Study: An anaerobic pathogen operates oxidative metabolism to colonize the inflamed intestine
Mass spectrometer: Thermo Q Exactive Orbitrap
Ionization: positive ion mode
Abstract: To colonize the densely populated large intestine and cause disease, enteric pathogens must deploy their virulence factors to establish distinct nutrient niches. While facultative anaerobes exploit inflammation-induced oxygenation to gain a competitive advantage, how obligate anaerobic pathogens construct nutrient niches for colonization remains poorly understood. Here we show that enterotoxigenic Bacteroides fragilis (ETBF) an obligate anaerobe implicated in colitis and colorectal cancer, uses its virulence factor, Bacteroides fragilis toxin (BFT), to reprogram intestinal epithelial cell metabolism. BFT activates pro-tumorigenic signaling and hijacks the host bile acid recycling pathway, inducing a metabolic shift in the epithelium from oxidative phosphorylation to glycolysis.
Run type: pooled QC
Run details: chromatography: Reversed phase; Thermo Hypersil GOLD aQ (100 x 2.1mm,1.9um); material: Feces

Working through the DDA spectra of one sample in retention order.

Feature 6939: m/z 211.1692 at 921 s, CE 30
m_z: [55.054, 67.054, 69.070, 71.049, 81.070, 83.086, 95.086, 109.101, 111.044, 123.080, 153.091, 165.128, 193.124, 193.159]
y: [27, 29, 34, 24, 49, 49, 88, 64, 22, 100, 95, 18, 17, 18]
label: ["C4H7+", "C5H7+", "C5H9+", "C4H7O+", "C6H9+", "C6H11+", "C7H11+", "C8H13+", "C6H7O2+", "C8H11O+ (C5H12O lost)", "C9H13O2+ (C4H10 lost)", "C11H17O+ (C2H6O lost)", null, "C13H21O+ (H2O lost)"]
Result: Composition C13H23O2+; not identified further.

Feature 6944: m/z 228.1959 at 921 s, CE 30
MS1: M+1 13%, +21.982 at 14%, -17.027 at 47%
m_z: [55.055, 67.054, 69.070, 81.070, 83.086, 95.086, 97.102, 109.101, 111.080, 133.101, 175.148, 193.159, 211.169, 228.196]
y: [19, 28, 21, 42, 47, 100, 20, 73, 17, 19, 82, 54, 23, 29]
label: ["C4H7+", "C5H7+", "C5H9+", "C6H9+", "C6H11+", "C7H11+", "C7H13+", "C8H13+", "C7H11O+", "C10H13+ (C3H13NO2 lost)", "C13H19+ (2 H2O + NH3 lost)", "C13H21O+ (H2O + NH3 lost)", "C13H23O2+ (NH3 lost)", "precursor"]
Result: Composition C13H26NO2+; not identified further. Likely class: Fatty Acyls.

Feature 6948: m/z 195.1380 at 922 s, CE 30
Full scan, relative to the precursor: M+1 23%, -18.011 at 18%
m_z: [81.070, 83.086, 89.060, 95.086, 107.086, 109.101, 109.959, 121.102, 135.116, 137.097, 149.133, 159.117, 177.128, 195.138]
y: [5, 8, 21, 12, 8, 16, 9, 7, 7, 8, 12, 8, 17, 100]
label: ["C6H9+", "C6H11+", null, "C7H11+", "C8H11+ (C4H8O2 lost)", "C8H13+ (C4H6O2 lost)", null, "C9H13+ (C3H6O2 lost)", "C10H15+ (C2H4O2 lost)", "C9H13O+ (C3H6O lost)", "C11H17+ (CH2O2 lost)", "C12H15+ (2 H2O lost)", "C12H17O+ (H2O lost)", "precursor"]
Result: Composition C12H19O2+; not identified further.

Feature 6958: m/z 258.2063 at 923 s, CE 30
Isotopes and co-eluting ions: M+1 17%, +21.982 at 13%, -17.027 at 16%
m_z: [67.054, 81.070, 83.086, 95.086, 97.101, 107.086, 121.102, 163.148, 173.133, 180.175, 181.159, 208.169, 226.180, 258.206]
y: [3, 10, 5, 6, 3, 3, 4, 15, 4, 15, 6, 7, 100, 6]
label: [null, "C6H9+", "C6H11+", "C7H11+", null, null, null, "C12H19+ (C2H9NO3 lost)", "C13H17+ (CH11NO3 lost)", "C12H22N+ (C2H6O3 lost)", "C12H21O+ (C2H7NO2 lost)", "C13H22NO+ (CH6O2 lost)", "C13H24NO2+ (CH4O lost)", "precursor"]
Result: C14H28NO3+; most likely C14H27NO3 as [M+H]+. No structure assigned. Likely class: Fatty Acyls.
Candidates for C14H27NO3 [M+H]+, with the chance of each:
COC(=O)CCCCCCCCCCCC(N)=O (in silico): 0.09
14-amino-14-oxotetradecanoic acid, NC(=O)CCCCCCCCCCCCC(=O)O (in silico): 0.03
other: 0.88

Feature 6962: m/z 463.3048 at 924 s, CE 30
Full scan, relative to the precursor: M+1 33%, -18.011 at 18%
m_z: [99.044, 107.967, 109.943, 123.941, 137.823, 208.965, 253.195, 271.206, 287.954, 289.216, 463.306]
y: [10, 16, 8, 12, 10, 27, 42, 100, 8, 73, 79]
label: ["C5H7O2+", null, null, null, null, null, "C19H25+", "C19H27O+", null, "C19H29O2+", "precursor"]
Result: C27H43O6+; most likely C27H42O6 as [M+H]+. No structure assigned.

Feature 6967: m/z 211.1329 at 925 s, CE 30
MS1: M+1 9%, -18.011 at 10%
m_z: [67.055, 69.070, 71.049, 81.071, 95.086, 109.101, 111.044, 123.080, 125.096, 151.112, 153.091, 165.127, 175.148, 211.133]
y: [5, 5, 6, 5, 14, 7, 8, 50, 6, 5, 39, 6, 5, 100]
label: ["C5H7+", "C5H9+", "C4H7O+", "C6H9+", "C7H11+", "C8H13+", "C6H7O2+", "C8H11O+ (C4H8O2 lost)", "C8H13O+ (C4H6O2 lost)", "C10H15O+ (C2H4O2 lost)", "C9H13O2+ (C3H6O lost)", "C11H17O+ (CH2O2 lost)", null, "precursor"]
Result: C12H19O3+; most likely C12H18O3 as [M+H]+. No structure assigned.

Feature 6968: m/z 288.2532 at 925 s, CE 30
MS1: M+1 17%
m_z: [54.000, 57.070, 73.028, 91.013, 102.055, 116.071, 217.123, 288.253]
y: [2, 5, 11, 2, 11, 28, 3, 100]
label: [null, "C4H9+", "C3H5O2+", null, "C4H8NO2+", "C5H10NO2+", null, "precursor"]
Result: Composition C16H34NO3+; not identified further.

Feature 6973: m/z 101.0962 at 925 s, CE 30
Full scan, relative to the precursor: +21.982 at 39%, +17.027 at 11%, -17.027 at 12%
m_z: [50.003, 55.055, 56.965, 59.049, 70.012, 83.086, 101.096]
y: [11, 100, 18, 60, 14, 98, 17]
label: [null, "C4H7+ (C2H6O lost)", null, "C3H7O+ (C3H6 lost)", null, "C6H11+ (H2O lost)", "precursor"]
Result: C6H13O+; most likely C6H12O as [M+H]+. No structure assigned.
Candidates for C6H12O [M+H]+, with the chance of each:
Ethyl isopropyl ketone, CCC(=O)C(C)C: 0.12
Methyl isobutyl ketone, CC(=O)CC(C)C: 0.03
other: 0.85

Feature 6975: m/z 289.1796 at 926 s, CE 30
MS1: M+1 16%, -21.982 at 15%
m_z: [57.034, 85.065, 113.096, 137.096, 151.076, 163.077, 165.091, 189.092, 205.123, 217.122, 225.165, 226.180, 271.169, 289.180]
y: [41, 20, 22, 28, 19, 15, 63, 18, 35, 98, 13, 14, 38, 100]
label: ["C3H5O+", "C5H9O+", "C7H13O+", "C9H13O+", "C9H11O2+", null, "C10H13O2+", "C12H13O2+", "C13H17O2+ (C5H8O lost)", "C14H17O2+ (C4H8O lost)", null, null, "C18H23O2+ (H2O lost)", "precursor"]
Result: Composition C18H25O3+; not identified further. Likely class: Prenol lipids.

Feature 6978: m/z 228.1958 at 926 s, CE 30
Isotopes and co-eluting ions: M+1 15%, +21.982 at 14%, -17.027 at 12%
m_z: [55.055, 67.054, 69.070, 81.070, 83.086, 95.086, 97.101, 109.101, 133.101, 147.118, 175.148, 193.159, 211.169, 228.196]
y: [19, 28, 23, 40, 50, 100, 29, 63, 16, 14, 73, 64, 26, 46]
label: ["C4H7+", "C5H7+", "C5H9+", "C6H9+", "C6H11+", "C7H11+", "C7H13+", "C8H13+", "C10H13+ (C3H13NO2 lost)", "C11H15+ (C2H11NO2 lost)", "C13H19+ (2 H2O + NH3 lost)", "C13H21O+ (H2O + NH3 lost)", "C13H23O2+ (NH3 lost)", "precursor"]
Result: Composition C13H26NO2+; not identified further. Likely class: Fatty Acyls.

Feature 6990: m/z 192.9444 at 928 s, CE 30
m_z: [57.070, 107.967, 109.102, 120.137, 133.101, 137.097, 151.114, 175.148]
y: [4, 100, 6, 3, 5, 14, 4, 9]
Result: No annotation.

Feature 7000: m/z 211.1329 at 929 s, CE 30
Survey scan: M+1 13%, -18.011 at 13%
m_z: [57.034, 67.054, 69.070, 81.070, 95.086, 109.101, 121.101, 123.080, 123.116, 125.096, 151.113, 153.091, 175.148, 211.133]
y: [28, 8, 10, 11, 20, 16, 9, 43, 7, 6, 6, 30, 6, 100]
label: ["C3H5O+", "C5H7+", "C5H9+", "C6H9+", "C7H11+", "C8H13+", "C9H13+ (C3H6O3 lost)", "C8H11O+ (C4H8O2 lost)", "C9H15+ (C3H4O3 lost)", "C8H13O+ (C4H6O2 lost)", "C10H15O+ (C2H4O2 lost)", "C9H13O2+ (C3H6O lost)", null, "precursor"]
Result: Composition C12H19O3+; not identified further.

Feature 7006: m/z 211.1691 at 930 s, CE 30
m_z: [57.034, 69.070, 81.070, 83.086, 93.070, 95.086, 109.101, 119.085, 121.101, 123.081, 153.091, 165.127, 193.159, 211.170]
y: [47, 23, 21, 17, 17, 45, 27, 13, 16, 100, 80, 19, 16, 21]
label: ["C3H5O+", "C5H9+", "C6H9+", "C6H11+", "C7H9+", "C7H11+", "C8H13+", null, "C9H13+ (C4H10O2 lost)", "C8H11O+ (C5H12O lost)", "C9H13O2+ (C4H10 lost)", "C11H17O+ (C2H6O lost)", "C13H21O+ (H2O lost)", "precursor"]
Result: Composition C13H23O2+; not identified further.

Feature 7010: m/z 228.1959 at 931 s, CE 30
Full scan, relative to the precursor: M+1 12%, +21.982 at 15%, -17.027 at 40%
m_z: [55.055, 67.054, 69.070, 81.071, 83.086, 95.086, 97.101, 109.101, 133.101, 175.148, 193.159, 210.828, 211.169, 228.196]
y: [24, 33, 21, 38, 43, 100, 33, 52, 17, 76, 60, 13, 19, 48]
label: ["C4H7+", "C5H7+", "C5H9+", "C6H9+", "C6H11+", "C7H11+", "C7H13+", "C8H13+", "C10H13+ (C3H13NO2 lost)", "C13H19+ (2 H2O + NH3 lost)", "C13H21O+ (H2O + NH3 lost)", null, "C13H23O2+ (NH3 lost)", "precursor"]
Result: Composition C13H26NO2+; not identified further. Likely class: Fatty Acyls.

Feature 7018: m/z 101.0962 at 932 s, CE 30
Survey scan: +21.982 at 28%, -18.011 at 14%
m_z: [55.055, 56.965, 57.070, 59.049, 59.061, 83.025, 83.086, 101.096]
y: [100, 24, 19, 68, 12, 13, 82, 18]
label: ["C4H7+ (C2H6O lost)", null, "C4H9+ (C2H4O lost)", "C3H7O+ (C3H6 lost)", null, null, "C6H11+ (H2O lost)", "precursor"]
Result: C6H13O+; most likely C6H12O as [M+H]+. No structure assigned.
Candidates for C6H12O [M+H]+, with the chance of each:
Ethyl isopropyl ketone, CCC(=O)C(C)C: 0.12
Methyl isobutyl ketone, CC(=O)CC(C)C: 0.03
other: 0.85

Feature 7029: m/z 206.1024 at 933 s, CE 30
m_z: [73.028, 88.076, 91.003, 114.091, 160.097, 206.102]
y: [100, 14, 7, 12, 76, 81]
label: ["C3H5O2+", "C4H10NO+", "C2H3O4+", "C6H12NO+ (C2H4O4 lost)", "C7H14NO3+ (CH2O2 lost)", "precursor"]
Result: C8H16NO5+; most likely C8H15NO5 as [M+H]+. No structure assigned. Likely class: Carboxylic acids and derivatives.
Candidates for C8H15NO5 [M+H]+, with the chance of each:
O=COCCN(CCO)CCOC=O (in silico): 0.12
other: 0.88

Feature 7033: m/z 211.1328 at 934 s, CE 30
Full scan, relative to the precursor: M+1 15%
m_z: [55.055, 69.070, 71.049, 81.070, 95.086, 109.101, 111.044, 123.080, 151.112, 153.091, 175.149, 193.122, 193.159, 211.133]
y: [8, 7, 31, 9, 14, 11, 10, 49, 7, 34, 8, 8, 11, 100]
label: ["C4H7+", "C5H9+", "C4H7O+", "C6H9+", "C7H11+", "C8H13+", "C6H7O2+", "C8H11O+ (C4H8O2 lost)", "C10H15O+ (C2H4O2 lost)", "C9H13O2+ (C3H6O lost)", null, "C12H17O2+ (H2O lost)", null, "precursor"]
Result: Composition C12H19O3+; not identified further.

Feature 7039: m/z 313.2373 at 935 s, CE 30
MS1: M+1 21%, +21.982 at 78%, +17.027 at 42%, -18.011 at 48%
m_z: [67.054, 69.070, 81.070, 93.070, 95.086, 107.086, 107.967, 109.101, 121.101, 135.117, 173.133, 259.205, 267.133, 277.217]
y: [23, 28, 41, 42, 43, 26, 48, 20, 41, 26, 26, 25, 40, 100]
label: ["C5H7+", "C5H9+", "C6H9+", "C7H9+", "C7H11+", "C8H11+", null, "C8H13+", "C9H13+", "C10H15+", null, "C18H27O+ (3 H2O lost)", null, "C18H29O2+ (2 H2O lost)"]
Result: Composition C18H33O4+; not identified further.

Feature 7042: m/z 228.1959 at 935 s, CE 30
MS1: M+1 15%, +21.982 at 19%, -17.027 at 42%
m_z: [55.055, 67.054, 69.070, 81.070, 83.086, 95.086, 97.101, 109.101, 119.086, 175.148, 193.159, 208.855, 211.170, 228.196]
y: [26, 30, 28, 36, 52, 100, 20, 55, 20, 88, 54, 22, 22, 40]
label: ["C4H7+", "C5H7+", "C5H9+", "C6H9+", "C6H11+", "C7H11+", "C7H13+", "C8H13+", "C9H11+", "C13H19+ (2 H2O + NH3 lost)", "C13H21O+ (H2O + NH3 lost)", null, "C13H23O2+ (NH3 lost)", "precursor"]
Result: Composition C13H26NO2+; not identified further. Likely class: Fatty Acyls.

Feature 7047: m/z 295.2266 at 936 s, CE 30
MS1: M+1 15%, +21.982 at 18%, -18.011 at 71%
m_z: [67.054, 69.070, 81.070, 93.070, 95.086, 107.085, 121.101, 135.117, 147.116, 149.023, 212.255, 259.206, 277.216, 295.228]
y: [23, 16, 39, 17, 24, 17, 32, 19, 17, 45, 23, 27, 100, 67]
label: ["C5H7+", "C5H9+", "C6H9+", "C7H9+", "C7H11+", "C8H11+", "C9H13+", "C10H15+", null, null, null, "C18H27O+ (2 H2O lost)", "C18H29O2+ (H2O lost)", "precursor"]
Result: Composition C18H31O3+; not identified further.

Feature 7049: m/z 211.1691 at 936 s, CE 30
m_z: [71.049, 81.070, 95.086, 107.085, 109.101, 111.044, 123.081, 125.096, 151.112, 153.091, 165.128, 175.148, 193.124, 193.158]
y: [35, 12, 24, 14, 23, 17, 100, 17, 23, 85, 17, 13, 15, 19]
label: ["C4H7O+", "C6H9+", "C7H11+", "C8H11+", "C8H13+", "C6H7O2+", "C8H11O+ (C5H12O lost)", "C8H13O+ (C5H10O lost)", "C10H15O+ (C3H8O lost)", "C9H13O2+ (C4H10 lost)", "C11H17O+ (C2H6O lost)", "C13H19+ (2 H2O lost)", null, "C13H21O+ (H2O lost)"]
Result: Composition C13H23O2+; not identified further.

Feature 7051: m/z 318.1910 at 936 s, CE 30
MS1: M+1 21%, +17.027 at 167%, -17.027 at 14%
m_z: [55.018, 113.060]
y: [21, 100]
label: ["C3H3O+", "C6H9O2+"]
Result: C15H28NO6+; most likely C15H24O6 as [M+NH4]+. No structure assigned.
Candidates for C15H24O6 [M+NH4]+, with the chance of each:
2-[2-(2-prop-2-enoyloxypropoxy)propoxy]propyl prop-2-enoate, C=CC(=O)OCC(C)OCC(C)OCC(C)OC(=O)C=C: 0.23
C=CC(=O)OCC(C)OCC(C)OC(C)COC(=O)C=C: 0.17
C=CC(=O)OC(C)COCC(C)OCC(C)OC(=O)C=C: 0.10
3-[3-(3-prop-2-enoyloxypropoxy)propoxy]propyl prop-2-enoate, C=CC(=O)OCCCOCCCOCCCOC(=O)C=C: 0.04
other: 0.46

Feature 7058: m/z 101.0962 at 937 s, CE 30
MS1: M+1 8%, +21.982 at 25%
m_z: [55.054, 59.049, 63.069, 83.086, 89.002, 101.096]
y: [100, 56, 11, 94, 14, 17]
label: ["C4H7+ (C2H6O lost)", "C3H7O+ (C3H6 lost)", null, "C6H11+ (H2O lost)", null, "precursor"]
Result: C6H13O+; most likely C6H12O as [M+H]+. No structure assigned.

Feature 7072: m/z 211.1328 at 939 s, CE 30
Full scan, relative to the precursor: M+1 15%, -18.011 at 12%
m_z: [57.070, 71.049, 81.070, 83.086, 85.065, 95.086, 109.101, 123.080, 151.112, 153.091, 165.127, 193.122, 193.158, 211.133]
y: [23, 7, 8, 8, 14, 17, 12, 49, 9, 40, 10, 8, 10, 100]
label: ["C4H9+", "C4H7O+", "C6H9+", "C6H11+", "C5H9O+", "C7H11+", "C8H13+", "C8H11O+ (C4H8O2 lost)", "C10H15O+ (C2H4O2 lost)", "C9H13O2+ (C3H6O lost)", "C11H17O+ (CH2O2 lost)", "C12H17O2+ (H2O lost)", null, "precursor"]
Result: Composition C12H19O3+; not identified further.

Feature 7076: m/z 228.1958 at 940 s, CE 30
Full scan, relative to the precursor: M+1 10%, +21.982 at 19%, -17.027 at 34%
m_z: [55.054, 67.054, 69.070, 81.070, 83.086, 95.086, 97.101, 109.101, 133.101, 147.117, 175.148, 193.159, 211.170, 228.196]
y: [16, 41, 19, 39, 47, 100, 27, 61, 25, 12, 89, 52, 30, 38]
label: ["C4H7+", "C5H7+", "C5H9+", "C6H9+", "C6H11+", "C7H11+", "C7H13+", "C8H13+", "C10H13+ (C3H13NO2 lost)", "C11H15+ (C2H11NO2 lost)", "C13H19+ (2 H2O + NH3 lost)", "C13H21O+ (H2O + NH3 lost)", "C13H23O2+ (NH3 lost)", "precursor"]
Result: Composition C13H26NO2+; not identified further. Likely class: Fatty Acyls.

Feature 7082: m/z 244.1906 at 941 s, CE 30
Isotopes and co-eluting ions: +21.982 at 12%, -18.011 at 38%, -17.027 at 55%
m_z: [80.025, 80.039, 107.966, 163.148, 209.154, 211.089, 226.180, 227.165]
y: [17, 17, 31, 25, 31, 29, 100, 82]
label: ["C5H4O+•", null, null, "C12H19+ (CH7NO3 lost)", "C13H21O2+ (H2O + NH3 lost)", null, "C13H24NO2+ (H2O lost)", "C13H23O3+ (NH3 lost)"]
Result: Composition C13H26NO3+; not identified further.

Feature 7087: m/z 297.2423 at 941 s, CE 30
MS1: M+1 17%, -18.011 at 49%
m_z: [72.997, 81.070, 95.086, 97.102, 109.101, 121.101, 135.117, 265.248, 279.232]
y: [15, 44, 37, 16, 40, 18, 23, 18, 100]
label: [null, "C6H9+", "C7H11+", "C7H13+", "C8H13+", "C9H13+", "C10H15+", null, "C18H31O2+ (H2O lost)"]
Result: Composition C18H33O3+; not identified further.

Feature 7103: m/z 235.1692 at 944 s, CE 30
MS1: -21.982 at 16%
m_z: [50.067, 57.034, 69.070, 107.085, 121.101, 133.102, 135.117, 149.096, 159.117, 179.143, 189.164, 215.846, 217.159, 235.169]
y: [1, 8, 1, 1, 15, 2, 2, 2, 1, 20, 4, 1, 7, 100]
label: [null, "C3H5O+", "C5H9+", "C8H11+", "C9H13+", "C10H13+", "C10H15+", "C10H13O+ (C5H10O lost)", "C12H15+ (C3H8O2 lost)", "C12H19O+ (C3H4O lost)", "C14H21+ (CH2O2 lost)", null, "C15H21O+ (H2O lost)", "precursor"]
Result: Composition C15H23O2+; not identified further.

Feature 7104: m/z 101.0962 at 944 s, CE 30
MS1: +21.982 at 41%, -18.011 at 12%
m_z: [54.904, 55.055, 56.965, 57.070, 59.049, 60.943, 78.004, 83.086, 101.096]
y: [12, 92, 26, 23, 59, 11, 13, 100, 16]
label: [null, "C4H7+ (C2H6O lost)", null, "C4H9+ (C2H4O lost)", "C3H7O+ (C3H6 lost)", null, null, "C6H11+ (H2O lost)", "precursor"]
Result: C6H13O+; most likely C6H12O as [M+H]+. No structure assigned.

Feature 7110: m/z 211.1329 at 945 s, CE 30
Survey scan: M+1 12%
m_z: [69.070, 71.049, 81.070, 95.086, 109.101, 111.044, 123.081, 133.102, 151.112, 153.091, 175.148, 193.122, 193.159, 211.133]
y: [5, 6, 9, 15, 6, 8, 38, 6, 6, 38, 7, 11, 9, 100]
label: ["C5H9+", "C4H7O+", "C6H9+", "C7H11+", "C8H13+", "C6H7O2+", "C8H11O+ (C4H8O2 lost)", "C10H13+ (C2H6O3 lost)", "C10H15O+ (C2H4O2 lost)", "C9H13O2+ (C3H6O lost)", null, "C12H17O2+ (H2O lost)", null, "precursor"]
Result: Composition C12H19O3+; not identified further.

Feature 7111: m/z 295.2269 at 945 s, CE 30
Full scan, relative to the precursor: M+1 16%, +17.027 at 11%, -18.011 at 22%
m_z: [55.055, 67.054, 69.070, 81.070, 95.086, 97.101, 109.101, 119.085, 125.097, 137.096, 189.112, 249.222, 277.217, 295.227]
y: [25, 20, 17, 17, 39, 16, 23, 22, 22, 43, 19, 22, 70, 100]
label: ["C4H7+", "C5H7+", "C5H9+", "C6H9+", "C7H11+", "C7H13+", "C8H13+", "C9H11+", "C8H13O+", "C9H13O+", null, "C17H29O+ (CH2O2 lost)", "C18H29O2+ (H2O lost)", "precursor"]
Result: Composition C18H31O3+; not identified further. Likely class: Fatty Acyls.

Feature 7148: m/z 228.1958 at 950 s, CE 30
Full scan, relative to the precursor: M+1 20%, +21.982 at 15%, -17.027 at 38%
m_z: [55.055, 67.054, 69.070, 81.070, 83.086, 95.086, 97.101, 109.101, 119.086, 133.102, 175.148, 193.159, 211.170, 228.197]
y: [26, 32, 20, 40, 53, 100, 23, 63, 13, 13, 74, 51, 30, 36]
label: ["C4H7+", "C5H7+", "C5H9+", "C6H9+", "C6H11+", "C7H11+", "C7H13+", "C8H13+", "C9H11+", "C10H13+ (C3H13NO2 lost)", "C13H19+ (2 H2O + NH3 lost)", "C13H21O+ (H2O + NH3 lost)", "C13H23O2+ (NH3 lost)", "precursor"]
Result: Composition C13H26NO2+; not identified further. Likely class: Fatty Acyls.

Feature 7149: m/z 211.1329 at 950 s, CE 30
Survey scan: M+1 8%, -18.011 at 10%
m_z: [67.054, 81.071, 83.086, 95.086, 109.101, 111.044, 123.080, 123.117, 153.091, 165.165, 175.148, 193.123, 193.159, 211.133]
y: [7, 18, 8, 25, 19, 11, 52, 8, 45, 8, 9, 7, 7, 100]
label: ["C5H7+", "C6H9+", "C6H11+", "C7H11+", "C8H13+", "C6H7O2+", "C8H11O+ (C4H8O2 lost)", "C9H15+ (C3H4O3 lost)", "C9H13O2+ (C3H6O lost)", null, null, "C12H17O2+ (H2O lost)", null, "precursor"]
Result: Composition C12H19O3+; not identified further.
